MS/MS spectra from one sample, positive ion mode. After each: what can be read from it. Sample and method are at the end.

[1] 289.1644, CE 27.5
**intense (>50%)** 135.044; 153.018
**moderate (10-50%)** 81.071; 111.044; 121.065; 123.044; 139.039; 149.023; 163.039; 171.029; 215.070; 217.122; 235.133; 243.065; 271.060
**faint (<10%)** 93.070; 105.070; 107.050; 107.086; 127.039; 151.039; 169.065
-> C14H25O6+; most likely C14H24O6 as [M+H]+. No structure assigned. (p = 0.94).
Peak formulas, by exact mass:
81.071 C6H9+
93.070 C7H9+
105.070 C8H9+
107.050 C7H7O+
107.086 C8H11+
111.044 C6H7O2+
121.065 C8H9O+
123.044 C7H7O2+
127.039 C6H7O3+
135.044 C8H7O2+
139.039 C7H7O3+
149.023 C8H5O3+
151.039 C8H7O3+
153.018 C7H5O4+
217.122 C14H17O2+ (loss of H8O4)
235.133 C14H19O3+ (loss of 3 H2O)

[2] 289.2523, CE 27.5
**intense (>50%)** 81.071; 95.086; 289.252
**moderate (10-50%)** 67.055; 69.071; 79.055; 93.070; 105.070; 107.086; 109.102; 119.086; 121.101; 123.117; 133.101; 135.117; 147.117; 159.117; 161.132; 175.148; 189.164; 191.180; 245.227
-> Composition C20H33O+; not identified further. (p = 1.00).
Peak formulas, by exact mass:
67.055 C5H7+
69.071 C5H9+
79.055 C6H7+
81.071 C6H9+
93.070 C7H9+
95.086 C7H11+
105.070 C8H9+
107.086 C8H11+
109.102 C8H13+
119.086 C9H11+
121.101 C9H13+
123.117 C9H15+
133.101 C10H13+
135.117 C10H15+
147.117 C11H15+
159.117 C12H15+
161.132 C12H17+
175.148 C13H19+
189.164 C14H21+
191.180 C14H23+ (loss of C6H10O)
245.227 C18H29+ (loss of C2H4O)
289.252 C20H33O+ precursor

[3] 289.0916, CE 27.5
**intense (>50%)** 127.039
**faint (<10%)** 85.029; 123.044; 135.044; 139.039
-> Composition C12H17O8+; not identified further. (p = 1.00).
Peak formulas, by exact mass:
85.029 C4H5O2+
127.039 C6H7O3+
135.044 C8H7O2+

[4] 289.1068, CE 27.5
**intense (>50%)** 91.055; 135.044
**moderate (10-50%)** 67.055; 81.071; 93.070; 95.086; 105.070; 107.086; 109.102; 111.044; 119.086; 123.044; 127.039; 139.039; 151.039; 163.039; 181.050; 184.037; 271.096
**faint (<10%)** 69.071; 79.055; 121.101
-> C16H17O5+; most likely C16H16O5 as [M+H]+. No structure assigned. (p = 0.91).
Peak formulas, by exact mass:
67.055 C5H7+
69.071 C5H9+
79.055 C6H7+
81.071 C6H9+
91.055 C7H7+
93.070 C7H9+
95.086 C7H11+
105.070 C8H9+
107.086 C8H11+
109.102 C8H13+
111.044 C6H7O2+
119.086 C9H11+
121.101 C9H13+
123.044 C7H7O2+
127.039 C6H7O3+
135.044 C8H7O2+
139.039 C7H7O3+
151.039 C8H7O3+
163.039 C9H7O3+
181.050 C9H9O4+
184.037 C8H8O5+•
271.096 C16H15O4+ (loss of H2O)

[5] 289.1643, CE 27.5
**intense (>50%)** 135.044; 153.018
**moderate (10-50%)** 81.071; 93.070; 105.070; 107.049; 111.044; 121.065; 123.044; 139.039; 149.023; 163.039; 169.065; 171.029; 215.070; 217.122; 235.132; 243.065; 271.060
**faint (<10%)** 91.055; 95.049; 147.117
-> C14H25O6+; most likely C14H24O6 as [M+H]+. No structure assigned. (p = 0.93).
Peak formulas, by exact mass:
81.071 C6H9+
91.055 C7H7+
93.070 C7H9+
95.049 C6H7O+
105.070 C8H9+
107.049 C7H7O+
111.044 C6H7O2+
121.065 C8H9O+
123.044 C7H7O2+
135.044 C8H7O2+
139.039 C7H7O3+
147.117 C11H15+
149.023 C8H5O3+
153.018 C7H5O4+
217.122 C14H17O2+ (loss of H8O4)
235.132 C14H19O3+ (loss of 3 H2O)

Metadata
Species named by the depositors: Carya illinoinensis
Mass spectrometer: Q Exactive
Dataset: Reference metabolome of Carya illinoinensis, several tissues, redundant spectra removed
